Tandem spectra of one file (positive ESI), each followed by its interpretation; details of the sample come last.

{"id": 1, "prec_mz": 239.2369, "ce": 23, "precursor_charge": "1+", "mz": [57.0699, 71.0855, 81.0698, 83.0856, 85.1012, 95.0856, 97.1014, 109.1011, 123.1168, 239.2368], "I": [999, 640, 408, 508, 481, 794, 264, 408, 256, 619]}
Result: Composition C16H31O+; not identified further. Class: Fatty Acyls. Estimated probability 1.00. Retention time: 5.2 min.
Assigned peaks: 57.0699 C4H9+ (loss of C12H22O); 71.0855 C5H11+ (loss of C11H20O); 81.0698 C6H9+ (loss of C10H22O); 83.0856 C6H11+ (loss of C10H20O); 85.1012 C6H13+ (loss of C10H18O); 95.0856 C7H11+ (loss of C9H20O); 97.1014 C7H13+ (loss of C9H18O); 109.1011 C8H13+ (loss of C8H18O); 123.1168 C9H15+ (loss of C7H16O); 239.2368 C16H31O+ (precursor)

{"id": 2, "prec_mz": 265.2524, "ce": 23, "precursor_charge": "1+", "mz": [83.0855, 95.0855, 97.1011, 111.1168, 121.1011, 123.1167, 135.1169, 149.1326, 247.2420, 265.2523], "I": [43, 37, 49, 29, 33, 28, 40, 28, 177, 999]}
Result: Composition C18H33O+; not identified further. Class: Fatty Acyls. Estimated probability 1.00. Retention time: 5.2 min.
Assigned peaks: 83.0855 C6H11+ (loss of C12H22O); 95.0855 C7H11+ (loss of C11H22O); 97.1011 C7H13+ (loss of C11H20O); 111.1168 C8H15+ (loss of C10H18O); 121.1011 C9H13+ (loss of C9H20O); 123.1167 C9H15+ (loss of C9H18O); 135.1169 C10H15+ (loss of C8H18O); 149.1326 C11H17+ (loss of C7H16O); 247.2420 C18H31+ (loss of H2O); 265.2523 C18H33O+ (precursor)

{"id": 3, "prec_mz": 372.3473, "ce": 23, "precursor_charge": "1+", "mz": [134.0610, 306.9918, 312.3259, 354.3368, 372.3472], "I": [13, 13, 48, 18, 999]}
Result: Composition C22H46NO3+; not identified further. Estimated probability 0.95. Retention time: 5.2 min.
Assigned peaks: 312.3259 C20H42NO+ (loss of C2H4O2); 354.3368 C22H44NO2+ (loss of H2O); 372.3472 C22H46NO3+ (precursor)
Chance of each structure: 3-oxodocosanoic acid, CCCCCCCCCCCCCCCCCCCC(=O)CC(=O)O as [M+NH4]+ (0.30); N-[(4S,5R)-1,5-dihydroxyicosan-4-yl]acetamide, CCCCCCCCCCCCCCCC(O)C(CCCO)NC(C)=O as [M+H]+ (0.03); other (0.67)

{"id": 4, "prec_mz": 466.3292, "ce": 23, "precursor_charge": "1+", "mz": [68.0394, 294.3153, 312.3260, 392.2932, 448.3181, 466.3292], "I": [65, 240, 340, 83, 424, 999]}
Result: Ion C23H49NO6P+, likely [M+H]+ of C23H48NO6P; structure open. Class: Glycerophospholipids. Estimated probability 0.97. Retention time: 5.4 min.
Assigned peaks: 294.3153 C20H40N+ (loss of C3H9O6P); 312.3260 C20H42NO+ (loss of C3H7O5P); 392.2932 C20H43NO4P+ (loss of C3H6O2); 448.3181 C23H47NO5P+ (loss of H2O); 466.3292 C23H49NO6P+ (precursor)

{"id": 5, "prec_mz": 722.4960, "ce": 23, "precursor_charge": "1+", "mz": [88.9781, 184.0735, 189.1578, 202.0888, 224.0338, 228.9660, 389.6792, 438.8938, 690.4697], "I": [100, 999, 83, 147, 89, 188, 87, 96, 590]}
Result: Composition C37H73NO10P+; not identified further. Class: Glycerophospholipids. Estimated probability 0.98. Retention time: 5.4 min.
Assigned peaks: 184.0735 C5H15NO4P+; 690.4697 C36H69NO9P+ (loss of CH4O)

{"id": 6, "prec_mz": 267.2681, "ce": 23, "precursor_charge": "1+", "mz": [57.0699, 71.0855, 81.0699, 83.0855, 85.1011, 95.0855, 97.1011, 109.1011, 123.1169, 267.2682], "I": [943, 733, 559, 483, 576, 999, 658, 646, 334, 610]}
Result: Composition C18H35O+; not identified further. Class: Fatty Acyls. Estimated probability 1.00. Retention time: 5.6 min.
Assigned peaks: 57.0699 C4H9+; 71.0855 C5H11+ (loss of C13H24O); 81.0699 C6H9+ (loss of C12H26O); 83.0855 C6H11+ (loss of C12H24O); 85.1011 C6H13+ (loss of C12H22O); 95.0855 C7H11+ (loss of C11H24O); 97.1011 C7H13+ (loss of C11H22O); 109.1011 C8H13+ (loss of C10H22O); 123.1169 C9H15+ (loss of C9H20O); 267.2682 C18H35O+ (precursor)

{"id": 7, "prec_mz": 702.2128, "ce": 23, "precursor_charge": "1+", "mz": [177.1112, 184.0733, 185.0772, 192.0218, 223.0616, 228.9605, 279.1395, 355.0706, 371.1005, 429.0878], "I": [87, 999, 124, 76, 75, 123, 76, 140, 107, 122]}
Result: C30H35F3N3O13+ fits the precursor and fragments; [M+H]+ of C30H34F3N3O13. Structure not assigned. Retention time: 5.7 min.
Assigned peaks: 177.1112 C8H17O4+; 184.0733 C4H11FN3O4+; 223.0616 C8H12FO6+; 355.0706 C21H11N2O4+

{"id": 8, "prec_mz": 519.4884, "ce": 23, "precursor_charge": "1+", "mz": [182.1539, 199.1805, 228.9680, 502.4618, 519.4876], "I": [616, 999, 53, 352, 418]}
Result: Best ion formula, uncertain: C33H63N2O2+. Estimated probability 0.54. Retention time: 5.9 min.
Assigned peaks: 182.1539 C11H20NO+; 199.1805 C11H23N2O+; 502.4618 C33H60NO2+ (loss of NH3); 519.4876 C33H63N2O2+ (precursor)

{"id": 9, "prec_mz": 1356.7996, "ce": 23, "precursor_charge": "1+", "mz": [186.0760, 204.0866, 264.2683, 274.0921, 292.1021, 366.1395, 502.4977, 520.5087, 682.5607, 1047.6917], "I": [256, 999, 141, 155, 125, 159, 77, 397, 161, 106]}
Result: Ion C65H118N3O26+, likely [M+H]+ of C65H117N3O26; structure open. Class: Sphingolipids. Estimated probability 0.99. Retention time: 5.9 min.
Assigned peaks: 186.0760 C8H12NO4+; 204.0866 C8H14NO5+; 264.2683 C18H34N+; 274.0921 C11H16NO7+; 292.1021 C11H18NO8+; 366.1395 C14H24NO10+; 502.4977 C34H64NO+; 1047.6917 C54H99N2O17+
Chance of each structure for C65H117N3O26 [M+H]+: GM2 d18:1/16:0, CCCCCCCCCCCCCC=CC(O)C(COC1OC(CO)C(OC2OC(CO)C(OC3OC(CO)C(O)C(O)C3NC(C)=O)C(OC3(C(=O)O)CC(O)C(NC(C)=O)C(C(O)C(O)CO)O3)C2O)C(O)C1O)NC(=O)CCCCCCCCCCCCCCC (0.47); GM2 d20:1/14:0, CCCCCCCCCCCCCCCC=CC(O)C(COC1OC(CO)C(OC2OC(CO)C(OC3OC(CO)C(O)C(O)C3NC(C)=O)C(OC3(C(=O)O)CC(O)C(NC(C)=O)C(C(O)C(O)CO)O3)C2O)C(O)C1O)NC(=O)CCCCCCCCCCCCC (0.04); CCCCCCCCCCCCCC=CC(O)C(COC1OC(CO)C(OC2OC(CO)C(OC3OC(COC4(C(=O)O)CC(O)C(NC(C)=O)C(C(O)C(O)CO)O4)C(O)C(O)C3NC(C)=O)C(O)C2O)C(O)C1O)NC(=O)CCCCCCCCCCCCCCC (0.04); other (0.45)

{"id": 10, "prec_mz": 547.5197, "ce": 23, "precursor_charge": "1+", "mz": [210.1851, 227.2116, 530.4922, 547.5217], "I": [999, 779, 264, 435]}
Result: The ion is best explained as C35H67N2O2+. Retention time: 6.0 min.
Assigned peaks: 210.1851 C13H24NO+; 227.2116 C13H27N2O+; 530.4922 C35H64NO2+ (loss of NH3); 547.5217 C35H67N2O2+ (precursor)

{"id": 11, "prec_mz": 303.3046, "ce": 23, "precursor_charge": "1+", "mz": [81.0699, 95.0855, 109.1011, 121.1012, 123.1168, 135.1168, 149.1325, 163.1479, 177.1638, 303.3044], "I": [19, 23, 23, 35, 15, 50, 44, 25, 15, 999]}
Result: Composition C22H39+; not identified further. Possibly formed in the source. Estimated probability 1.00. Retention time: 6.0 min.
Assigned peaks: 81.0699 C6H9+; 95.0855 C7H11+; 109.1011 C8H13+ (loss of C14H26); 121.1012 C9H13+ (loss of C13H26); 123.1168 C9H15+ (loss of C13H24); 135.1168 C10H15+ (loss of C12H24); 149.1325 C11H17+ (loss of C11H22); 163.1479 C12H19+ (loss of C10H20); 177.1638 C13H21+ (loss of C9H18); 303.3044 C22H39+ (precursor)

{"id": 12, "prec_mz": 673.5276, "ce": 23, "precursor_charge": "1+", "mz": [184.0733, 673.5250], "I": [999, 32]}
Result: Level 3: SM 32:2;O2 | C37H73N2O6P | [M+H]+. Retention time: 6.1 min.
Assigned peaks: 184.0733 C5H15NO4P+; 673.5250 C37H74N2O6P+ (precursor)

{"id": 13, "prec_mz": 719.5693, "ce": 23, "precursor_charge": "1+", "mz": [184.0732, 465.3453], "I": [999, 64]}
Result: Ion C39H80N2O7P+, likely [M+H]+ of C39H79N2O7P; structure open. Estimated probability 0.91. Retention time: 6.1 min.
Assigned peaks: 184.0732 C5H15NO4P+; 465.3453 C23H50N2O5P+

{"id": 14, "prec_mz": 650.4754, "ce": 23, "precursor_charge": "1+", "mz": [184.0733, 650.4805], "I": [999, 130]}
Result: Level 3: PC 26:0 | C34H68NO8P | [M+H]+. Retention time: 6.1 min.
Assigned peaks: 184.0733 C5H15NO4P+; 650.4805 C34H69NO8P+ (precursor)

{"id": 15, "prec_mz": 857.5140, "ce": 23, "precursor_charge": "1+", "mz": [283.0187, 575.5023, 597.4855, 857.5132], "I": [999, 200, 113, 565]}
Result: Ion C43H79NaO13P+, likely [M+Na]+ of C43H79O13P; structure open. Class: Glycerophospholipids. Estimated probability 0.96. Retention time: 6.3 min.
Assigned peaks: 283.0187 C6H13NaO9P+; 857.5132 C43H79NaO13P+ (precursor)

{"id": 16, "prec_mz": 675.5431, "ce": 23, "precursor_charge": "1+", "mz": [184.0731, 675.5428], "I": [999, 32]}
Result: Ion C37H76N2O6P+, likely [M+H]+ of C37H75N2O6P; structure open. Class: Sphingolipids. Estimated probability 0.98. Retention time: 6.3 min.
Assigned peaks: 184.0731 C5H15NO4P+; 675.5428 C37H76N2O6P+ (precursor)

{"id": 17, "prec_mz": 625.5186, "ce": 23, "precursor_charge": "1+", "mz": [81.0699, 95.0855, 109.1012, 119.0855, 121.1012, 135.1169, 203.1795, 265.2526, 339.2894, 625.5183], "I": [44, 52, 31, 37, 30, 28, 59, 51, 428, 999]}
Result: Composition C41H69O4+; not identified further. Class: Glycerolipids. Estimated probability 0.98. Retention time: 6.4 min.
Assigned peaks: 81.0699 C6H9+; 95.0855 C7H11+; 109.1012 C8H13+; 119.0855 C9H11+; 121.1012 C9H13+; 135.1169 C10H15+; 203.1795 C15H23+; 265.2526 C18H33O+; 339.2894 C21H39O3+; 625.5183 C41H69O4+ (precursor)

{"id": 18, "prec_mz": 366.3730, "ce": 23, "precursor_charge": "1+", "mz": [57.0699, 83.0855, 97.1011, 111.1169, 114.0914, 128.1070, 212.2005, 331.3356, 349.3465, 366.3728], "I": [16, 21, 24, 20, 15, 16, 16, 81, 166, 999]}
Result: Composition C24H48NO+; not identified further. Class: Fatty Acyls. Estimated probability 1.00. Retention time: 6.5 min.
Assigned peaks: 57.0699 C4H9+; 83.0855 C6H11+; 97.1011 C7H13+; 111.1169 C8H15+; 114.0914 C6H12NO+; 128.1070 C7H14NO+; 212.2005 C13H26NO+ (loss of C11H22); 331.3356 C24H43+ (loss of H2O + NH3); 349.3465 C24H45O+ (loss of NH3); 366.3728 C24H48NO+ (precursor)

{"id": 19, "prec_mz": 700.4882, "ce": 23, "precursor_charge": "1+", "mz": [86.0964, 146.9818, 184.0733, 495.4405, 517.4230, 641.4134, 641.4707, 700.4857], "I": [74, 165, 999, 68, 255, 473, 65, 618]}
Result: Composition C36H72NNaO8P+; not identified further. Class: Glycerophospholipids. Estimated probability 0.99. Retention time: 6.5 min.
Assigned peaks: 86.0964 C5H12N+; 146.9818 C2H5NaO4P+; 495.4405 C31H59O4+; 517.4230 C31H58NaO4+ (loss of C5H14NO4P); 641.4134 C33H63NaO8P+ (loss of C3H9N); 700.4857 C36H72NNaO8P+ (precursor)

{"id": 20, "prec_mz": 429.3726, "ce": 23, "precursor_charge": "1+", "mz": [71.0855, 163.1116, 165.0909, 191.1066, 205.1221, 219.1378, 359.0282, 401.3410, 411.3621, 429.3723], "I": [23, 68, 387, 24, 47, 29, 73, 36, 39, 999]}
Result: Composition C29H49O2+; not identified further. Class: Prenol lipids. Estimated probability 0.99. Retention time: 6.6 min.
Assigned peaks: 71.0855 C5H11+; 163.1116 C11H15O+; 165.0909 C10H13O2+; 191.1066 C12H15O2+; 205.1221 C13H17O2+; 219.1378 C14H19O2+; 401.3410 C27H45O2+ (loss of C2H4); 411.3621 C29H47O+ (loss of H2O); 429.3723 C29H49O2+ (precursor)

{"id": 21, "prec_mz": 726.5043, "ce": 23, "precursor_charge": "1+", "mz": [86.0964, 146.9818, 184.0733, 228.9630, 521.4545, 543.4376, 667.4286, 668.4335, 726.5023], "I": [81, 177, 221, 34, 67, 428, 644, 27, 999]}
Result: Lipid PC 30:1 (C38H74NO8P, [M+Na]+); chains and positions are not fixed. Estimated probability 0.97. Retention time: 6.6 min.
Assigned peaks: 86.0964 C5H12N+; 146.9818 C2H5NaO4P+; 521.4545 C31H62NaO4+; 543.4376 C33H60NaO4+ (loss of C5H14NO4P); 667.4286 C35H65NaO8P+ (loss of C3H9N); 726.5023 C38H74NNaO8P+ (precursor)

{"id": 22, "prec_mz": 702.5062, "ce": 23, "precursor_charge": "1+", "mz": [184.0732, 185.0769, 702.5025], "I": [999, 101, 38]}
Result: Ion C38H73NO8P+, likely [M+H]+ of C38H72NO8P; structure open. Class: Glycerophospholipids. Estimated probability 1.00. Retention time: 6.6 min.
Assigned peaks: 184.0732 C5H15NO4P+; 702.5025 C38H73NO8P+ (precursor)

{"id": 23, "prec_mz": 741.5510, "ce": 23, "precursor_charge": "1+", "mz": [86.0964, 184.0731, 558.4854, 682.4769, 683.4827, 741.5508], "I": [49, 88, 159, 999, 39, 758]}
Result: Ion C39H79N2NaO7P+, likely [M+Na]+ of C39H79N2O7P; structure open. Class: Sphingolipids. Estimated probability 0.94. Retention time: 6.6 min.
Assigned peaks: 86.0964 C5H12N+; 558.4854 C34H65NNaO3+ (loss of C5H14NO4P); 682.4769 C36H70NNaO7P+ (loss of C3H9N); 741.5508 C39H79N2NaO7P+ (precursor)

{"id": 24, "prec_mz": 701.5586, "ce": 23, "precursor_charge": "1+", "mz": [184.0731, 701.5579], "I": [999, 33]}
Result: Lipid SM 34:2;O2 (C39H77N2O6P, [M+H]+); chains and positions are not fixed. Estimated probability 0.99. Retention time: 6.6 min.
Assigned peaks: 184.0731 C5H15NO4P+; 701.5579 C39H78N2O6P+ (precursor)

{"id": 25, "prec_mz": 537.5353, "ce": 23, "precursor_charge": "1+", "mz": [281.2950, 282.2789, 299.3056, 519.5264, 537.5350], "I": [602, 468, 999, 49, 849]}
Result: Ion C34H69N2O2+, likely [M+H]+ of C34H68N2O2; structure open. Class: Fatty Acyls. Estimated probability 0.96. Retention time: 6.6 min.
Assigned peaks: 281.2950 C18H37N2+; 282.2789 C18H36NO+; 299.3056 C18H39N2O+; 519.5264 C34H67N2O+ (loss of H2O); 537.5350 C34H69N2O2+ (precursor)
Chance of each structure for C34H68N2O2 [M+H]+: N-[2-(hexadecanoylamino)ethyl]hexadecanamide, CCCCCCCCCCCCCCCC(=O)NCCNC(=O)CCCCCCCCCCCCCCC (0.55); other (0.45)

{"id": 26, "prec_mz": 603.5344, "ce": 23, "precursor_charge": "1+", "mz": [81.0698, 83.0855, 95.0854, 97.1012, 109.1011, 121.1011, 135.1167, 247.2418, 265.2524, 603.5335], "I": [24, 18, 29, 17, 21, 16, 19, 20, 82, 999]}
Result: Composition C39H71O4+; not identified further. Class: Glycerolipids. Estimated probability 1.00. Retention time: 6.6 min.
Assigned peaks: 81.0698 C6H9+; 83.0855 C6H11+; 95.0854 C7H11+; 97.1012 C7H13+; 109.1011 C8H13+; 121.1011 C9H13+; 135.1167 C10H15+; 247.2418 C18H31+; 265.2524 C18H33O+; 603.5335 C39H71O4+ (precursor)

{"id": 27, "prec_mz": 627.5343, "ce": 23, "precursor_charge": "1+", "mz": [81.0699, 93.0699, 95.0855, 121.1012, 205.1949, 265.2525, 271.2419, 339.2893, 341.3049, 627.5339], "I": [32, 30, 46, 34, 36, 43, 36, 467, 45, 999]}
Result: Composition C41H71O4+; not identified further. Class: Glycerolipids. Estimated probability 0.98. Retention time: 6.7 min.
Assigned peaks: 81.0699 C6H9+; 93.0699 C7H9+; 95.0855 C7H11+; 121.1012 C9H13+; 205.1949 C15H25+; 265.2525 C18H33O+; 271.2419 C20H31+; 339.2893 C21H39O3+; 341.3049 C21H41O3+; 627.5339 C41H71O4+ (precursor)

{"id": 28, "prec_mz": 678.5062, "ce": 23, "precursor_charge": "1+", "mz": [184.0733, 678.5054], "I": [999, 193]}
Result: Lipid PC 28:0 (C36H72NO8P, [M+H]+); chains and positions are not fixed. Estimated probability 0.95. Retention time: 6.7 min.
Assigned peaks: 184.0733 C5H15NO4P+; 678.5054 C36H73NO8P+ (precursor)

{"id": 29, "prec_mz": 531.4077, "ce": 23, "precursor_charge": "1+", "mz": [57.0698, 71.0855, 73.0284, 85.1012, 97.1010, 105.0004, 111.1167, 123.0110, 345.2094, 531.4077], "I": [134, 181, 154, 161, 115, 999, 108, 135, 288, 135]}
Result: Ion C30H59O5S+, likely [M+H]+ of C30H58O5S; structure open. Class: Carboxylic acids and derivatives. Estimated probability 0.97. Retention time: 6.7 min.
Assigned peaks: 57.0698 C4H9+; 71.0855 C5H11+; 73.0284 C3H5O2+; 85.1012 C6H13+; 97.1010 C7H13+; 105.0004 C3H5O2S+; 111.1167 C8H15+; 123.0110 C3H7O3S+; 345.2094 C18H33O4S+ (loss of C12H26O); 531.4077 C30H59O5S+ (precursor)
Chance of each structure for C30H58O5S [M+H]+: Didodecyl 3,3'-sulphinylbispropionate, CCCCCCCCCCCCOC(=O)CC[S+]([O-])CCC(=O)OCCCCCCCCCCCC (0.44); CCCCCCCCCCCCOC(=O)CCSCCC(=O)OCCCCCCC(O)CCCCC (0.04); CCCCCCCCCCCCOC(=O)CCSCC(O)C(=O)OCCCCCCCCCCCC (0.03); CCCCCCCCCCCCOC(=O)CCSCCC(=O)OCCCCCCCCCCCCO (in silico) (0.03); other (0.46)

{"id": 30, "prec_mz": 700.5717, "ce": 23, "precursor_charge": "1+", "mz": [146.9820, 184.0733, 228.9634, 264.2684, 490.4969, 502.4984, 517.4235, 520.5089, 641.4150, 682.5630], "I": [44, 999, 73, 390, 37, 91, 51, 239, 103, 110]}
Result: HexCer 18:1;O2/16:0, C40H77NO8, [M+H]+; hexosylceramide by its class-specific fragments. Double-bond positions are not determined. Retention time: 6.8 min.
Assigned peaks: 264.2684 C18H34N+; 502.4984 C34H64NO+ (loss of C6H14O7); 520.5089 C34H66NO2+ (loss of C6H12O6); 682.5630 C40H76NO7+ (loss of H2O)

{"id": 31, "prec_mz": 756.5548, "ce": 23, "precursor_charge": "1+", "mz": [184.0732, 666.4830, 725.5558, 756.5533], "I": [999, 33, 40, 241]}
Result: PC 34:3, C42H78NO8P, [M+H]+; phosphatidylcholine by its class-specific fragments. Retention time: 6.8 min.
Assigned peaks: 184.0732 C5H15NO4P+; 756.5533 C42H79NO8P+ (precursor)

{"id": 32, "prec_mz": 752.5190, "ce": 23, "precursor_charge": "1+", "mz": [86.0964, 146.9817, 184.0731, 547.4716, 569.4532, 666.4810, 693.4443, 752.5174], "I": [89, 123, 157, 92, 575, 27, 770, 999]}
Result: Composition C40H76NNaO8P+; not identified further. Class: Glycerophospholipids. Estimated probability 0.98. Retention time: 6.9 min.
Assigned peaks: 86.0964 C5H12N+; 146.9817 C2H5NaO4P+; 547.4716 C35H63O4+; 693.4443 C37H67NaO8P+ (loss of C3H9N); 752.5174 C40H76NNaO8P+ (precursor)

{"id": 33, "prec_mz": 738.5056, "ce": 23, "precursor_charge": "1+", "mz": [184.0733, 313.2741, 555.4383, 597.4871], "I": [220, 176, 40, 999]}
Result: Composition C41H73NO8P+; not identified further. Class: Glycerophospholipids. Estimated probability 0.99. Retention time: 6.9 min.
Assigned peaks: 184.0733 C5H15NO4P+; 313.2741 C19H37O3+; 597.4871 C39H65O4+ (loss of C2H8NO4P)

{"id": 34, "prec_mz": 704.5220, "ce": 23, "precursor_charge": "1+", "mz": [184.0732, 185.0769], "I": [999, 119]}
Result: Ion C38H75NO8P+, likely [M+H]+ of C38H74NO8P; structure open. Class: Glycerophospholipids. Estimated probability 0.99. Retention time: 6.9 min.
Assigned peaks: 184.0732 C5H15NO4P+

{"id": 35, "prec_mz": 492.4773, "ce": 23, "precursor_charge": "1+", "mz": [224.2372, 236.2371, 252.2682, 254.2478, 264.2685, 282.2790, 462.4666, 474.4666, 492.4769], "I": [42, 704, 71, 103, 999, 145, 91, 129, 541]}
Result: Fragments are those of a ceramide. Mass fits Cer 32:1;O2, C32H63NO3, as [M+H-H2O]+. Sum composition; the individual chains are not resolved. Retention time: 6.9 min.
Assigned peaks: 224.2372 C15H30N+; 236.2371 C16H30N+; 252.2682 C17H34N+; 254.2478 C16H32NO+; 264.2685 C18H34N+; 282.2790 C18H36NO+; 462.4666 C31H60NO+ (loss of CH2O); 474.4666 C32H60NO+ (loss of H2O); 492.4769 C32H62NO2+ (precursor)

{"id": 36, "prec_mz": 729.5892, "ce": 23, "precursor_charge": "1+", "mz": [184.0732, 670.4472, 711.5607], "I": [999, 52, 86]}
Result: Lipid: SM 36:2;O2 (C41H81N2O6P, [M+H]+). Only the total of carbons and double bonds is known. Retention time: 6.9 min.
Assigned peaks: 184.0732 C5H15NO4P+

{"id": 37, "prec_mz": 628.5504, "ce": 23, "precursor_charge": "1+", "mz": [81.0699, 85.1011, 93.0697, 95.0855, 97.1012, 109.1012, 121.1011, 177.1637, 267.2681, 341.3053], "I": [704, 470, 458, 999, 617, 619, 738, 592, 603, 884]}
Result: Best ion formula, uncertain: C37H74NO6+. Estimated probability 0.61. Retention time: 6.9 min.
Assigned peaks: 81.0699 C6H9+; 85.1011 C6H13+; 93.0697 C7H9+; 95.0855 C7H11+; 97.1012 C7H13+; 109.1012 C8H13+; 121.1011 C9H13+; 177.1637 C13H21+; 267.2681 C18H35O+; 341.3053 C21H41O3+

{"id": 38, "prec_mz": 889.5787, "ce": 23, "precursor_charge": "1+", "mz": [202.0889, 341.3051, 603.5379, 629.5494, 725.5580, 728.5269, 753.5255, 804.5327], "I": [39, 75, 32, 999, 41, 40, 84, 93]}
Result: Lipid PI 38:3 (C47H85O13P, [M+H]+); chains and positions are not fixed. Estimated probability 0.95. Retention time: 6.9 min.
Assigned peaks: 341.3051 C21H41O3+; 629.5494 C41H73O4+; 725.5580 C42H77O9+ (loss of C5H9O4P); 753.5255 C39H78O11P+ (loss of C8H8O2)

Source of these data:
Organism or sample type: Homo sapiens
Mass spectrometer: Thermo Orbitrap Exploris 240
Sample: time: 48 hours post infection; treatment: HCMV infection (TB40/E-GFP); material: cultured fibroblast cells; strain: HFF-hTERT fibroblasts; chromatography: Reversed phase; Phenomenex Kinetex C18 (100 x 2.1mm,2.6um)
Title: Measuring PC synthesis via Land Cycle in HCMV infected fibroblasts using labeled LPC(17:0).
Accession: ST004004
